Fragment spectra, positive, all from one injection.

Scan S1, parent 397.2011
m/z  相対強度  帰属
65.0389  0.01
67.0575  0.01
83.0522  0.01
91.0574  0.01
107.0849  0.01
111.0437  0.01
115.0558  0.02
117.0725  0.01
119.0856  0.59  C9H11+
133.0638  0.04
133.1018  0.01
135.0797  0.02
143.0871  0.01
156.0950  0.01
157.1024  0.01
159.1149  0.01
171.1165  0.01
173.0947  0.01
181.1025  0.01
185.0964  0.01
195.1175  0.01
199.1109  0.01
263.1295  0.04  C15H19O4+
298.1398  0.01
329.9469  0.01
337.1345  0.01
351.2790  0.01
397.1995  1.00  C24H29O5+ precursor
What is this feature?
Composition C24H29O5+; not identified further. RT 38 s.
Chance of each structure for C24H30O6 [M+H-H2O]+: 0.21 Dimethyldibenzylidene sorbitol, Cc1ccc(C2OC3COC(c4ccc(C)c(C)c4)OC3C(C(O)CO)O2)cc1C; 0.07 Cc1ccc(C)c(C2OC3COC(c4cc(C)ccc4C)OC3C(C(O)CO)O2)c1; 0.72 not listed

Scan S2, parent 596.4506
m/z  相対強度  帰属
85.0331  0.01
145.0515  0.01
151.0763  0.34  C9H11O2+
175.0751  0.02
175.1488  0.01
180.0878  0.07  C6H14NO5+
398.3853  0.06
399.3904  0.08
417.3748  1.00  C28H49O2+
441.3691  0.02
441.3906  0.05
483.3767  0.01
543.3900  0.05
543.4188  0.07
543.4684  0.02
543.4915  0.02
561.4447  0.10
579.4967  0.01
596.4533  0.90  C34H62NO7+ precursor
Identity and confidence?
C34H62NO7+; most likely C34H58O7 as [M+NH4]+. No structure assigned. Likely class: Prenol lipids. RT 281 s.
Chance of each structure for C34H58O7 [M+NH4]+: 0.08 Cc1c(OC2OC(CO)C(O)C(O)C2O)cc2c(c1C)OC(C)(CCCC(C)CCCC(C)CCCC(C)C)CC2 (in silico); 0.05 Cc1c(C)c2c(c(C3OC(CO)C(O)C(O)C3O)c1O)CCC(C)(CCCC(C)CCCC(C)CCCC(C)C)O2; 0.87 not listed

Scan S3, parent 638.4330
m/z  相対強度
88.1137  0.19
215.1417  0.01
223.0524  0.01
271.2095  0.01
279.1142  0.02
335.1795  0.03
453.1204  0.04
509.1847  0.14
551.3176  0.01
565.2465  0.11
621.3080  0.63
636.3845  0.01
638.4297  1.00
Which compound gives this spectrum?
Unassigned. RT 337 s.

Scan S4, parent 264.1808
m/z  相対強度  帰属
55.0212  0.19
57.0385  0.02
59.0524  0.17
67.0590  0.01
73.0302  0.04
95.0511  0.02
113.0603  0.96  C6H9O2+
115.0767  0.01
117.0916  0.09  C6H13O2+
131.0707  0.08  C6H11O3+
139.0750  0.09  C8H11O2+
157.0874  0.09
171.1002  0.02
175.1330  0.06  C9H19O3+ (loss of C3H7NO2)
189.1123  0.05  C9H17O4+ (loss of C3H9NO)
229.1451  0.08  C12H21O4+ (loss of H2O + NH3)
247.0805  0.02
247.1543  1.00  C12H23O5+ (loss of NH3)
264.1795  0.24  C12H26NO5+ precursor
Identity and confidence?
C12H26NO5+; most likely C12H22O5 as [M+NH4]+. No structure assigned. RT 30 s.

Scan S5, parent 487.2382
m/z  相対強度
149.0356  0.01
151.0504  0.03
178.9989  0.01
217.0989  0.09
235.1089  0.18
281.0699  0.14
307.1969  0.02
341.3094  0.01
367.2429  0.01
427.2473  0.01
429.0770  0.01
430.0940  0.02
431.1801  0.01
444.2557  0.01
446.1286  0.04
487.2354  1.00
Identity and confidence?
No annotation. RT 133 s.

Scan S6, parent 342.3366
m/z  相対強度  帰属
57.0726  0.04
71.0876  0.04
85.1028  0.04
88.1131  0.08
95.0856  0.03
100.1121  0.05
135.1171  0.03
139.1127  0.04  C9H15O+
149.1329  0.05  C11H17+
153.1287  0.05  C10H17O+
163.1480  0.04  C12H19+
167.1440  0.03
171.1401  0.06
177.1633  0.05  C13H21+
185.1543  0.07  C11H21O2+
195.1764  0.04
199.1675  0.05
213.1862  0.07  C13H25O2+
219.2132  0.03
227.2020  0.05  C14H27O2+
233.2268  0.04
241.2172  0.09  C15H29O2+
255.2335  0.06  C16H31O2+ (loss of C5H13N)
269.2484  0.06  C17H33O2+ (loss of C4H11N)
289.2889  0.07  C21H37+ (loss of 2 H2O + NH3)
307.3020  0.14  C21H39O+ (loss of H2O + NH3)
325.3109  1.00  C21H41O2+ (loss of NH3)
342.3347  0.40  C21H44NO2+ precursor
What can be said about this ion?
Composition C21H44NO2+; not identified further. RT 239 s.
Chance of each structure for C21H40O2 [M+NH4]+: 0.10 10-[(1R,2S)-2-octylcyclopropyl]decanoic acid, CCCCCCCCC1CC1CCCCCCCCCC(=O)O; 0.90 not listed

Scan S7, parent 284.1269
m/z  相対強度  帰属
98.9851  0.01
110.0614  0.01
115.0544  0.18  C9H7+
135.0436  0.27  C8H7O2+
143.0492  0.15  C10H7O+
149.0826  0.02
159.0427  0.04
171.0450  0.12  C11H7O2+
173.0592  0.04  C11H9O2+
201.0547  0.84  C12H9O3+ (loss of C5H9N)
203.0669  0.01
216.0997  0.02
267.1967  0.01
284.1287  1.00  C17H18NO3+ precursor
What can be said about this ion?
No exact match. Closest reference: Piperine, O=C(C=CC=Cc1ccc2c(c1)OCO2)N1CCCCC1 ([M+H]+ 286.1438), shifted by -2.0157 (-H2). So [M+H]+ of C17H17NO3. Likely change: two fewer hydrogens (one more ring or double bond). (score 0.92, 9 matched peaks). RT 37 s.

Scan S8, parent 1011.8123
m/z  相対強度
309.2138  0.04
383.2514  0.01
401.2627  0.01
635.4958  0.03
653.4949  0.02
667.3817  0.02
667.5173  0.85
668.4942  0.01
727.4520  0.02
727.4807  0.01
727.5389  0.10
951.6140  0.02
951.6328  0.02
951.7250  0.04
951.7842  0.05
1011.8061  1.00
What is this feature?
No annotation. RT 193 s.

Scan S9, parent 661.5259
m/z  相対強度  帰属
124.9982  0.01
166.0651  0.01
184.0743  0.44  C5H15NO4P+
621.2975  0.01
643.5172  0.02
653.2529  0.01
661.5279  1.00  C36H74N2O6P+ precursor
Which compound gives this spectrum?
sphingomyelin; SM 31:1;O2; C36H73N2O6P; [M+H]+. Sum composition; the individual chains are not resolved. RT 282 s.

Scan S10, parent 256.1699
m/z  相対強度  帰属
105.0333  0.02
141.0724  0.01
151.0532  0.02
152.0623  0.18  C12H8+•
163.0746  0.05
165.0701  0.24
166.0779  0.05
167.0860  1.00  C13H11+ (loss of C4H11NO)
239.1322  0.04
256.1693  0.10  C17H22NO+ precursor
Identity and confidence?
Composition C17H22NO+; not identified further. Likely class: Benzene and substituted derivatives. RT 35 s.

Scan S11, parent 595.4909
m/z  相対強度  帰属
100.1121  0.03
137.0968  0.03
169.1257  0.03
185.1183  0.05  C10H17O3+
279.2320  0.09  C18H31O2+
280.2433  0.03
297.2396  0.04
316.2050  0.06
391.3591  0.18  C26H47O2+
404.3551  0.03
405.3571  0.04  C23H49O5+
405.3742  0.14  C27H49O2+
417.3428  0.03
421.3663  0.09  C27H49O3+
435.3473  0.14  C27H47O4+
445.3685  0.03
463.3842  0.03
523.4568  0.03
535.2263  0.03
541.4625  0.04  C36H61O3+ (loss of 3 H2O)
542.4622  0.06
546.3404  0.04
559.4727  0.61  C36H63O4+ (loss of 2 H2O)
560.4729  0.29
577.4805  0.96  C36H65O5+ (loss of H2O)
578.4716  0.04
578.4952  0.07
595.4963  1.00  C36H67O6+ precursor
Annotation?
Composition C36H67O6+; not identified further. RT 143 s.

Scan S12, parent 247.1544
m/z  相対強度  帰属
55.0206  0.20
57.0363  0.04
59.0518  0.18
73.0301  0.03
95.0479  0.03
97.0649  0.02
109.1037  0.04
113.0602  1.00  C6H9O2+
117.0916  0.08  C6H13O2+
121.0028  0.06
131.0677  0.03
133.0658  0.05  C9H9O+
139.0761  0.10
156.1089  0.02
157.0837  0.04
157.0927  0.08
164.9951  0.04
165.0849  0.05
170.1147  0.03
171.0981  0.02
173.0951  0.02
175.1344  0.06  C9H19O3+ (loss of C3H4O2)
189.1096  0.06
203.0075  0.02
212.1370  0.07
229.1483  0.09
230.1463  0.07
247.1543  0.56  C12H23O5+ precursor
What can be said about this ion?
C12H23O5+; most likely C12H22O5 as [M+H]+. No structure assigned. RT 27 s.

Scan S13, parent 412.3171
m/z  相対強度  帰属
55.0605  0.02
71.0880  0.03
83.0860  0.06  C6H11+
85.1024  0.03
88.0750  0.01
88.1135  0.11
89.0605  0.10
99.1148  0.02
99.8831  0.02
100.1126  1.00  C6H14N+
107.0711  0.08  C4H11O3+
149.1308  0.02
184.0689  0.02
213.2193  0.01
237.2239  0.01
275.2570  0.94
313.2411  0.01
325.2086  0.03
325.2417  0.05
325.2910  0.08
352.3123  0.09
367.2735  0.02
377.3286  0.02
377.3423  0.07
395.2916  0.24  C22H39N2O4+ (loss of NH3)
395.3531  0.07
395.3978  0.02
412.3205  0.40  C22H42N3O4+ precursor
Best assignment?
Level 4: C22H41N3O4 | [M+H]+. RT 184 s.

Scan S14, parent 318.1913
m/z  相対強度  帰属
55.0209  0.17
113.0602  1.00  C6H9O2+
150.1128  0.01
167.0867  0.01
171.1016  0.01
229.1445  0.01
301.1650  0.30  C15H25O6+ (loss of NH3)
318.1921  0.31  C15H28NO6+ precursor
What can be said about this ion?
Level 4: C15H28NO6+. RT 35 s.

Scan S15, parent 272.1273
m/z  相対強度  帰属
95.0890  0.02
98.0595  0.01
109.0992  0.01
115.0553  0.13  C9H7+
128.0616  0.01
135.0439  0.12  C8H7O2+
137.0931  0.02
143.0490  0.09  C10H7O+
145.1028  0.01
152.0604  0.04
153.0672  0.01
159.0431  0.02
161.1341  0.02
165.0711  0.05  C13H9+
167.0847  0.19
171.0457  0.06  C11H7O2+
173.0592  0.04  C11H9O2+ (loss of C5H9NO)
181.1223  0.01
183.0833  0.02
201.0554  0.40  C12H9O3+ (loss of C4H9N)
201.0863  0.02
219.1751  0.03
237.1501  0.01
237.1856  0.07
255.1338  0.02
255.1600  0.02
255.1913  0.07
272.1277  1.00  C16H18NO3+ precursor
What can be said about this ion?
Composition C16H18NO3+; not identified further. Likely class: Benzodioxoles. RT 32 s.

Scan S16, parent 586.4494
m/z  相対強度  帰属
59.0635  0.01
89.0610  0.04  C4H9O2+
100.1142  0.02
133.0848  0.05
162.9538  0.01
177.1123  0.03  C8H17O4+
199.2086  0.01
216.0539  0.01
221.1387  0.01  C10H21O5+
243.2328  0.01  C15H31O2+
283.1911  0.01  C16H27O4+
287.2608  0.02
371.2272  0.02  C16H35O9+
397.2441  0.01
413.2075  0.01
415.2526  0.14  C18H39O10+
431.1252  0.01
455.2466  0.01
463.3560  0.01
465.2369  0.01
487.1931  0.04
487.2939  0.01
525.2236  0.01
569.3942  0.01
569.4293  0.12  C29H61O10+ (loss of NH3)
584.5802  0.01
586.4537  1.00  C29H64NO10+ precursor
What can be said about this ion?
C29H64NO10+; most likely C29H60O10 as [M+NH4]+. No structure assigned. Likely class: Organooxygen compounds. RT 79 s.
Chance of each structure for C29H60O10 [M+NH4]+: 0.24 CCCCCCCCCCCOCCOCCOCCOCCOCCOCCOCCOCCOCCO; 0.05 CCCCCCCCCC(C)OCCOCCOCCOCCOCCOCCOCCOCCOCCO (in silico); 0.71 not listed

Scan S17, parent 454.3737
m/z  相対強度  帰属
83.0848  0.02
88.1134  0.02
89.0605  0.09  C4H9O2+
100.1146  0.13
129.0171  0.01
133.0655  0.02
133.0851  0.13
134.0939  0.01
139.0035  0.01
149.0256  0.01
157.0134  0.04
177.1145  0.04
221.1170  0.11
239.1419  0.01
283.1740  0.52  C12H27O7+
287.1595  0.04
307.0717  0.02
329.1541  0.01
355.1990  0.06
355.2264  0.01
363.1265  0.03
413.2631  0.05
419.3122  0.09
436.3323  0.03
437.1890  0.04
437.2408  0.02
437.3477  0.34  C23H49O7+ (loss of NH3)
454.3747  1.00  C23H52NO7+ precursor
Best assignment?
C23H52NO7+; most likely C23H48O7 as [M+NH4]+. No structure assigned. Likely class: Organooxygen compounds. RT 78 s.
Chance of each structure for C23H48O7 [M+NH4]+: 0.39 CCCCCCCCCCCOCCOCCOCCOCCOCCOCCO; 0.03 CCCCCCCCCC(C)OCCOCCOCCOCCOCCOCCO (in silico); 0.58 not listed

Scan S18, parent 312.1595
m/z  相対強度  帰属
69.0714  0.03
84.0823  0.01
86.0978  0.01
103.0555  0.02
112.0766  0.14  C6H10NO+
115.0547  0.07  C9H7+
131.0494  0.07  C9H7O+
138.0912  0.02
141.0702  0.46  C11H9+
159.0447  0.02
161.0601  0.04  C10H9O2+
164.1072  0.04  C10H14NO+
169.0651  0.59  C12H9O+
185.0598  0.01
197.0596  0.21  C13H9O2+
199.0757  0.19  C13H11O2+
227.0706  0.88  C14H11O3+ (loss of C5H11N)
312.1607  1.00  C19H22NO3+ precursor
Identity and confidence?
Composition C19H22NO3+; not identified further. Likely class: Benzodioxoles. RT 45 s.

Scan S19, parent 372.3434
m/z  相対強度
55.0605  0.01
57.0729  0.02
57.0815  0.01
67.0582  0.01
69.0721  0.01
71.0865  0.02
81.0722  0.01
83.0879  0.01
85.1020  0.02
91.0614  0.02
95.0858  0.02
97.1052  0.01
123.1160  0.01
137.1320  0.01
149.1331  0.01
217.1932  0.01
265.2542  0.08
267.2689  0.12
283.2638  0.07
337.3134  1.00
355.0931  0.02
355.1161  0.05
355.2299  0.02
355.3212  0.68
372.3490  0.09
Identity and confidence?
No annotation. RT 280 s.

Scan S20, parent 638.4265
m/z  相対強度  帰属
141.0175  0.01
159.0297  0.01
161.1325  0.38  C12H17+
201.1275  0.03
203.1435  0.01
207.1393  0.02
215.1422  0.03
229.1228  0.03
237.2212  0.02
239.2375  0.08  C16H31O+
243.1367  0.01
255.1369  0.02
257.2482  0.01
267.1373  0.01
273.1512  0.02
283.1342  0.04
285.1495  0.02
301.1444  0.15  C18H21O4+
319.1545  0.06  C18H23O5+
329.1382  0.05  C19H21O5+
347.1494  0.18  C19H23O6+
365.1610  0.04
397.2592  0.09  C22H37O6+
415.2703  0.03
603.3901  1.00  C35H55O8+ (loss of H2O + NH3)
620.4164  0.01
621.3992  0.04
638.4268  0.95  C35H60NO9+ precursor
Best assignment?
Composition C35H60NO9+; not identified further. RT 216 s.

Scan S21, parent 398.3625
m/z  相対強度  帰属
55.0575  0.03
83.0869  0.07
85.0291  0.22  C4H5O2+
88.1124  0.04  C5H14N+
100.1125  1.00  C6H14N+
102.1314  0.03
119.0857  0.31  C9H11+
120.0903  0.19
128.1070  0.02
129.0554  0.02
132.1388  0.11  C7H18NO+
133.0649  0.07  C9H9O+
135.0801  0.07  C9H11O+
135.1177  0.03
144.1008  0.02
157.1029  0.04
195.1238  0.02
207.1024  0.04
208.1013  0.03
219.2121  0.03
237.2214  0.02
263.1287  0.16
264.1305  0.32
338.2041  0.08
339.2566  0.07
345.2804  0.06
363.2949  0.05
381.3068  0.05
Which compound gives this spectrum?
Composition C24H48NO3+; not identified further. RT 62 s.

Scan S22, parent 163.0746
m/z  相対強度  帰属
50.0195  0.01
51.0266  0.06
60.0488  0.03
62.9323  0.01
77.0398  0.49  C6H5+ (loss of C4H6O2)
91.0563  0.02
102.0963  0.03
102.9638  0.01
103.0995  0.06
103.9537  0.04
105.0346  0.90  C7H5O+ (loss of C3H6O)
117.0698  0.02
130.0758  0.02
147.0805  0.03
147.0934  0.02
163.0758  1.00  C10H11O2+ precursor
Which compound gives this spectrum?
Composition C10H11O2+; not identified further. RT 57 s.
Chance of each structure: 0.32 Allyl benzoate, C=CCOC(=O)c1ccccc1 as [M+H]+; 0.07 Benzoylacetone, CC(=O)CC(=O)c1ccccc1 as [M+H]+; 0.04 cyclopropyl benzoate, O=C(OC1CC1)c1ccccc1 as [M+H]+; 0.03 3-hydroxypropyl benzoate, O=C(OCCCO)c1ccccc1 as [M+H-H2O]+; 0.03 2-hydroxypropyl benzoate, CC(O)COC(=O)c1ccccc1 as [M+H-H2O]+; 0.51 not listed

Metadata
Organism or sample type: Homo sapiens
Run details: material: plasma; method: reversed-phase LC-MS, positive mode, QTOF; treatment: rest; clinical group: scleroderma with PAH
Project: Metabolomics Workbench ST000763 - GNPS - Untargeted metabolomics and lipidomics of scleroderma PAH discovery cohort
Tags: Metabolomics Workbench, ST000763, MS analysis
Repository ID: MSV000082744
